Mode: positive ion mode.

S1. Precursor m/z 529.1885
- 149.913   24
- 175.811   26
- 182.004   26
- 205.047   80 (C9H10NaO4+)
- 229.069   29 (C8H14NaO6+)
- 234.086   113 (C11H15NaO4+•)
- 235.094   44 (C11H16NaO4+)
- 317.084   294 (C11H18NaO9+)
- 397.144   44
- 529.189   1000 (C22H34NaO13+ (precursor))
Interpretation: C22H34NaO13+; most likely C22H34O13 as [M+Na]+. No structure assigned. It comes off at 2.1 min.

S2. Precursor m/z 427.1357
- 59.050   34 (C3H7O+)
- 88.909   25
- 89.060   24 (C4H9O2+)
- 91.902   21
- 123.043   24 (C5H8NaO2+)
- 162.132   24
- 164.972   25
- 230.055   279 (C11H11NaO4+•)
- 232.070   176 (C11H13NaO4+•)
- 427.136   1000 (C21H24NaO8+ (precursor))
Interpretation: C21H24NaO8+; most likely C21H24O8 as [M+Na]+. No structure assigned. It comes off at 3.2 min.
Possible structures for C21H24O8 [M+Na]+ (probability): armaosigenin, COc1cc(C(O)C(CO)Oc2c(OC)cc(C=CC=O)cc2OC)ccc1O (6%); COC(=O)C=Cc1ccc(OC(CO)C(O)c2ccc(O)c(OC)c2)c(OC)c1 (4%); none of these (90%)

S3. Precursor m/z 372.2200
- 67.055   145 (C5H7+)
- 71.086   143 (C5H11+)
- 81.071   108 (C6H9+)
- 93.070   156 (C7H9+)
- 109.101   122 (C8H13+)
- 274.216   162 (C18H28NO+ (CH6O3S lost))
- 276.233   444 (C18H30NO+ (CH4O3S lost))
- 292.229   171 (C18H30NO2+ (CH4O2S lost))
- 294.243   1000 (C18H32NO2+ (CH2O2S lost))
- 336.198   177
Interpretation: Ion formula C19H34NO4S+; adduct and structure open. It comes off at 4.4 min.

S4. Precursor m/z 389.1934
- 119.857   63
- 123.043   66 (C5H8NaO2+)
- 133.063   98 (C7H10NaO+)
- 141.992   69
- 149.060   87 (C9H9O2+)
- 163.074   89
- 175.073   188 (C9H12NaO2+)
- 187.968   71
- 389.193   1000 (C20H30NaO6+ (precursor))
Interpretation: Ion formula C20H30NaO6+; adduct and structure open. It comes off at 4.0 min.

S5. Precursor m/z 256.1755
- 58.066   1000
- 81.070   93 (C6H9+)
- 84.081   84
- 123.117   376 (C9H15+)
- 127.892   71
- 140.144   84
- 180.994   59
Interpretation: Ion formula C10H26NO6+; adduct and structure open. Another ion of the same compound would help confirm this. It comes off at 0.6 min.

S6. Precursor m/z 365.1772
- 85.040   97 (C3H5N2O+)
- 104.025   49
- 155.929   54
- 347.128   68
- 347.168   1000 (C21H20FN4+ (H2O lost))
- 365.178   962 (C21H22FN4O+ (precursor))
Interpretation: Level 4: C21H21FN4O | [M+H]+. It comes off at 1.9 min.

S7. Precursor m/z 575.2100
- 89.060   71 (C4H9O2+)
- 155.032   93 (C5H8NaO4+)
- 189.052   335 (C9H10NaO3+)
- 397.126   62 (C20H22NaO7+)
- 413.159   97
- 443.168   197 (C22H28NaO8+)
- 468.799   59
- 544.190   189 (C26H33NaO11+•)
- 545.199   281 (C26H34NaO11+ (CH2O lost))
- 575.209   1000 (C27H36NaO12+ (precursor))
Interpretation: C27H36NaO12+; most likely C27H36O12 as [M+Na]+. No structure assigned. It comes off at 3.0 min.
Possible structures for C27H36O12 [M+Na]+ (probability): Lyoniside, COc1cc(C2c3c(cc(OC)c(O)c3OC)CC(CO)C2COC2OCC(O)C(O)C2O)cc(OC)c1O (17%); Prupaside, COc1cc(CC2COC(c3cc(OC)c(O)c(OC)c3)C2COC2OCC(O)C(O)C2O)cc(OC)c1O (5%); COc1cc(C2c3c(cc(OC)c(OC4OCC(O)C(O)C4O)c3OC)CC(CO)C2CO)cc(OC)c1O (4%); none of these (74%)

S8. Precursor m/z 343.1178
- 81.070   43 (C6H9+)
- 95.016   52
- 95.086   45 (C7H11+)
- 105.033   130 (C7H5O+)
- 133.029   397 (C8H5O2+)
- 149.060   1000 (C9H9O2+)
- 177.055   141 (C10H9O3+)
- 240.233   81
Interpretation: C19H19O6+; most likely C19H18O6 as [M+H]+. No structure assigned. Likely class: Benzene and substituted derivatives. It comes off at 4.6 min.
Possible structures for C19H18O6 [M+H]+ (probability): 2-[2-(2-oxo-2-phenylacetyl)oxyethoxy]ethyl benzoate, O=C(OCCOCCOC(=O)c1ccccc1)C(=O)c1ccccc1 (30%); O=Cc1ccccc1C(=O)OCCOCCOC(=O)c1ccccc1 (in silico) (3%); none of these (67%)

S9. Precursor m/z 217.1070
- 55.055   281 (C4H7+)
- 83.049   163 (C5H7O+)
- 83.086   161 (C6H11+)
- 97.101   291 (C7H13+)
- 111.044   425 (C6H7O2+)
- 125.096   188 (C8H13O+ (C2H4O4 lost))
- 129.055   159 (C6H9O3+ (C4H8O2 lost))
- 155.070   1000 (C8H11O3+ (C2H6O2 lost))
- 173.081   477 (C8H13O4+ (C2H4O lost))
- 217.107   560 (C10H17O5+ (precursor))
Interpretation: Ion formula C10H17O5+; adduct and structure open. It comes off at 2.5 min.

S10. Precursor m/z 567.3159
- 67.055   108 (C5H7+)
- 83.086   99 (C6H11+)
- 97.101   340 (C7H13+)
- 107.085   100 (C8H11+)
- 125.096   402 (C8H13O+)
- 153.091   1000 (C9H13O2+)
- 163.076   102 (C10H11O2+)
- 189.112   325 (C9H17O4+)
- 227.128   294 (C12H19O4+)
- 379.212   229 (C21H31O6+)
Interpretation: Best ion formula, uncertain: C30H47O10+. Another ion of the same compound would help confirm this. It comes off at 4.7 min.

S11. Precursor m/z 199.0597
- 95.049   337 (C6H7O+)
- 123.044   206 (C7H7O2+ (C2H4O3 lost))
- 140.047   1000 (C7H8O3+•)
- 141.054   146 (C7H9O3+ (C2H2O2 lost))
- 149.023   248 (C8H5O3+ (CH6O2 lost))
- 153.055   81 (C8H9O3+ (CH2O2 lost))
- 153.091   60
- 155.070   227 (C8H11O3+ (CO2 lost))
- 181.050   173 (C9H9O4+ (H2O lost))
- 199.060   104 (C9H11O5+ (precursor))
Interpretation: C9H11O5+; most likely C9H10O5 as [M+H]+. No structure assigned. It comes off at 0.7 min.
Possible structures for C9H10O5 [M+H]+ (probability): Syringic acid, COc1cc(C(=O)O)cc(OC)c1O (12%); 3-Hydroxy-4,5-dimethoxybenzoic acid, COc1cc(C(=O)O)cc(O)c1OC (9%); none of these (79%)

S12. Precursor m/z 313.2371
- 67.055   613 (C5H7+)
- 69.070   404 (C5H9+)
- 81.070   688 (C6H9+)
- 93.070   562 (C7H9+)
- 95.086   624 (C7H11+)
- 109.101   750 (C8H13+)
- 121.101   475 (C9H13+)
- 125.096   587 (C8H13O+)
- 277.216   1000 (C18H29O2+ (2 H2O lost))
- 295.227   548 (C18H31O3+ (H2O lost))
Interpretation: Ion formula C18H33O4+; adduct and structure open. It comes off at 3.8 min.

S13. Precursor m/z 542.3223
- 60.081   61 (C3H10N+)
- 86.097   193 (C5H12N+)
- 89.060   94
- 97.102   49 (C7H13+)
- 104.107   556 (C5H14NO+)
- 125.000   82 (C2H6O4P+)
- 133.087   44
- 184.073   1000 (C5H15NO4P+)
- 327.199   41
- 542.325   57 (C28H49NO7P+ (precursor))
Interpretation: [M+H]+ of LPC 20:5, C28H48NO7P (rule-based lipid annotation). It comes off at 4.9 min.

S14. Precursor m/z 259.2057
- 105.070   343 (C8H9+)
- 143.086   212 (C11H11+)
- 145.101   214 (C11H13+)
- 147.117   328 (C11H15+)
- 161.133   480 (C12H17+ (C6H10O lost))
- 171.117   195 (C13H15+ (C5H12O lost))
- 173.133   266 (C13H17+ (C5H10O lost))
- 185.133   243 (C14H17+ (C4H10O lost))
- 241.195   470 (C18H25+ (H2O lost))
- 259.206   1000 (C18H27O+ (precursor))
Interpretation: Ion formula C18H27O+; adduct and structure open. Likely class: Fatty Acyls. It comes off at 4.8 min.

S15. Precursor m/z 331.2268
- 81.070   157 (C6H9+)
- 85.065   66 (C5H9O+)
- 95.086   82 (C7H11+)
- 149.061   65 (C9H9O2+)
- 173.096   67 (C12H13O+)
- 175.112   83 (C12H15O+)
- 271.206   71 (C19H27O+ (C2H4O2 lost))
- 295.206   71 (C21H27O+ (2 H2O lost))
- 313.216   171 (C21H29O2+ (H2O lost))
- 331.227   1000 (C21H31O3+ (precursor))
Interpretation: Ion formula C21H31O3+; adduct and structure open. Likely class: Steroids and steroid derivatives. It comes off at 4.0 min.

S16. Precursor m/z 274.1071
- 79.054   21
- 103.054   317 (C8H7+)
- 107.049   205 (C7H7O+)
- 121.029   38 (C7H5O2+)
- 126.055   537 (C6H8NO2+)
- 131.049   341 (C9H7O+)
- 149.060   41 (C9H9O2+)
- 215.128   61
- 274.108   1000 (C15H16NO4+ (precursor))
Interpretation: Ion formula C15H16NO4+; adduct and structure open. It comes off at 2.6 min.
Possible structures for C15H15NO4 [M+H]+ (probability): Cc1cc(O)cc(=O)n1C(Cc1ccccc1)C(=O)O (18%); Cc1c(O)c(=O)ccn1C(Cc1ccccc1)C(=O)O (16%); none of these (66%)

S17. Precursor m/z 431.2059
- 105.034   336 (C7H5O+)
- 145.065   363 (C10H9O+)
- 149.060   879 (C9H9O2+)
- 163.076   78 (C10H11O2+)
- 185.000   171
- 189.091   128 (C12H13O2+)
- 221.118   390 (C13H17O3+)
- 239.128   240 (C13H19O4+)
- 265.144   1000 (C15H21O4+)
- 343.155   244 (C20H23O5+ (C4H8O2 lost))
Interpretation: Ion formula C24H31O7+; adduct and structure open. Another ion of the same compound would help confirm this. It comes off at 4.7 min.

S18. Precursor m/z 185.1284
- 98.060   69 (C5H8NO+ (C4H9NO lost))
- 100.076   62 (C5H10NO+ (C4H7NO lost))
- 125.107   252 (C7H13N2+ (C2H4O2 lost))
- 126.091   1000 (C7H12NO+ (C2H5NO lost))
- 143.118   132 (C7H15N2O+ (C2H2O lost))
- 185.129   217 (C9H17N2O2+ (precursor))
Interpretation: Ion formula C9H17N2O2+; adduct and structure open. Likely class: Pyrrolidines. It comes off at 0.6 min.

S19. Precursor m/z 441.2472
- 79.055   186 (C6H7+)
- 95.049   543 (C6H7O+)
- 117.070   1000 (C9H9+)
- 131.085   195 (C10H11+)
- 143.086   820 (C11H11+)
- 157.101   181 (C12H13+)
- 159.117   283 (C12H15+)
- 183.117   202 (C14H15+)
- 201.127   561 (C14H17O+)
- 441.248   582 (C23H37O8+ (precursor))
Interpretation: Ion C23H37O8+; neutral C23H36O8, RDBE 6; structure open. It comes off at 4.1 min.

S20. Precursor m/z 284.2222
- 67.055   31 (C5H7+)
- 83.086   24
- 95.085   26 (C7H11+)
- 100.112   27 (C6H14N+)
- 109.101   25
- 112.112   25 (C7H14N+)
- 238.217   198 (C15H28NO+ (CH2O2 lost))
- 256.227   631 (C15H30NO2+ (CO lost))
- 266.212   225 (C16H28NO2+ (H2O lost))
- 284.222   1000 (C16H30NO3+ (precursor))
Interpretation: Ion formula C16H30NO3+; adduct and structure open. It comes off at 4.6 min.

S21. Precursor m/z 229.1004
- 109.101   34
- 113.017   334 (C4H5N2S+)
- 169.068   32
- 193.079   42 (C10H13N2S+ (2 H2O lost))
- 211.090   927 (C10H15N2OS+ (H2O lost))
- 229.101   1000 (C10H17N2O2S+ (precursor))
Interpretation: C10H17N2O2S+; most likely C10H16N2O2S as [M+H]+. No structure assigned. Likely class: Azoles. It comes off at 2.4 min.
Possible structures for C10H16N2O2S [M+H]+ (probability): Nc1nc(CCCCCCC(=O)O)cs1 (in silico) (12%); none of these (88%)

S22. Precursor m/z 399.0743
- 97.101   132 (C7H13+)
- 105.034   400 (C7H5O+)
- 109.101   176 (C8H13+)
- 149.060   1000 (C9H9O2+)
- 179.002   151 (C5H7O5S+)
- 197.012   958 (C5H9O6S+)
- 215.023   419 (C5H11O7S+)
- 267.054   355 (C9H15O7S+)
- 371.081   264 (C16H19O8S+ (CO lost))
- 399.075   883 (C17H19O9S+ (precursor))
Interpretation: Ion C17H19O9S+; neutral C17H18O9S, RDBE 9; structure open. It comes off at 4.9 min.

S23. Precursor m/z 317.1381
- 137.059   139 (C8H9O2+)
- 167.070   251 (C9H11O3+)
- 181.101   152 (C14H13+)
- 187.076   142 (C12H11O2+)
- 188.083   227 (C12H12O2+•)
- 209.096   118 (C15H13O+)
- 220.110   412 (C13H16O3+•)
- 285.111   293 (C17H17O4+ (CH4O lost))
- 299.128   129 (C18H19O4+ (H2O lost))
- 317.139   1000 (C18H21O5+ (precursor))
Interpretation: Ion formula C18H21O5+; adduct and structure open. It comes off at 2.6 min.

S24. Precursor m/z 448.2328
- 59.050   44 (C3H7O+)
- 105.034   99 (C7H5O+)
- 145.065   139 (C10H9O+)
- 149.060   790 (C9H9O2+)
- 189.091   54 (C12H13O2+)
- 221.117   307 (C13H17O3+)
- 239.128   160 (C13H19O4+)
- 265.144   1000 (C15H21O4+)
- 343.154   60 (C20H23O5+)
Interpretation: C24H34NO7+; most likely C24H30O7 as [M+NH4]+. No structure assigned. It comes off at 4.8 min.

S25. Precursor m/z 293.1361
- 71.049   323 (C4H7O+)
- 93.070   307 (C7H9+)
- 99.044   263 (C5H7O2+)
- 107.086   316 (C8H11+)
- 119.085   264 (C9H11+)
- 123.080   415 (C8H11O+)
- 125.096   380 (C8H13O+)
- 127.112   301 (C8H15O+)
- 275.201   323
- 293.136   1000 (C14H22NaO5+ (precursor))
Interpretation: Ion formula C14H22NaO5+; adduct and structure open. Another ion of the same compound would help confirm this. It comes off at 3.2 min.

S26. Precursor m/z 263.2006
- 67.055   218 (C5H7+)
- 81.070   279 (C6H9+)
- 93.070   421 (C7H9+)
- 105.034   908 (C7H5O+)
- 107.086   259 (C8H11+)
- 121.101   613 (C9H13+)
- 135.117   346 (C10H15+)
- 163.027   250
- 243.060   639
- 263.201   1000 (C17H27O2+ (precursor))
Interpretation: Ion formula C17H27O2+; adduct and structure open. It comes off at 4.2 min.

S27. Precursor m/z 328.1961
- 70.065   436
- 72.081   54
- 73.029   719 (C3H5O2+)
- 89.060   1000 (C4H9O2+)
- 133.086   539 (C6H13O3+)
- 169.134   347
- 177.112   150 (C8H17O4+)
- 197.128   181
- 283.175   417 (C12H27O7+ (CH3NO lost))
- 311.170   80 (C13H27O8+ (NH3 lost))
Interpretation: Ion formula C13H30NO8+; adduct and structure open. Likely class: Carboxylic acids and derivatives. It comes off at 2.3 min.

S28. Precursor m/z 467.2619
- 87.044   63 (C4H7O2+)
- 123.042   111 (C5H8NaO2+)
- 251.089   175 (C11H16NaO5+)
- 251.125   211 (C12H20NaO4+)
- 265.141   63 (C13H22NaO4+)
- 309.167   156 (C15H26NaO5+)
- 335.185   60
- 351.179   174 (C17H28NaO6+)
- 409.220   89 (C20H34NaO7+ (C3H6O lost))
- 467.264   1000 (C23H40NaO8+ (precursor))
Interpretation: C23H40NaO8+; most likely C23H40O8 as [M+Na]+. No structure assigned. It comes off at 3.3 min.

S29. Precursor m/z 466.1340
- 81.033   46 (C5H5O+)
- 106.029   230 (C6H4NO+)
- 109.028   41 (C6H5O2+)
- 124.039   375 (C6H6NO2+)
- 127.039   68 (C6H7O3+)
- 140.046   58
- 181.050   1000 (C9H9O4+)
- 250.073   104
- 268.081   190 (C12H14NO6+)
- 361.378   44
Interpretation: C21H24NO11+; most likely C21H23NO11 as [M+H]+. No structure assigned. It comes off at 2.3 min.

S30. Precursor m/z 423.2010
- 107.049   54 (C7H7O+)
- 131.049   54 (C9H7O+)
- 133.065   32
- 151.075   43 (C9H11O2+)
- 161.060   89 (C10H9O2+)
- 163.075   170 (C10H11O2+)
- 167.070   1000 (C9H11O3+)
- 181.087   53 (C10H13O3+)
- 187.075   34
- 193.086   206 (C11H13O3+)
Interpretation: Ion formula C22H31O8+; adduct and structure open. Likely class: Dibenzylbutane lignans. It comes off at 2.9 min.

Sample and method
Source: Homo sapiens
Instrument: Q Exactive
Material: skin swab
Treatment: bacteriophage therapy with antibiotics
Time: day 4
Extract: ethanol-water (1:1)
Clinical group: Staphylococcus aureus device infection
Method: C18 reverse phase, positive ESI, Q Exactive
Title: Bacteriophage
Keywords: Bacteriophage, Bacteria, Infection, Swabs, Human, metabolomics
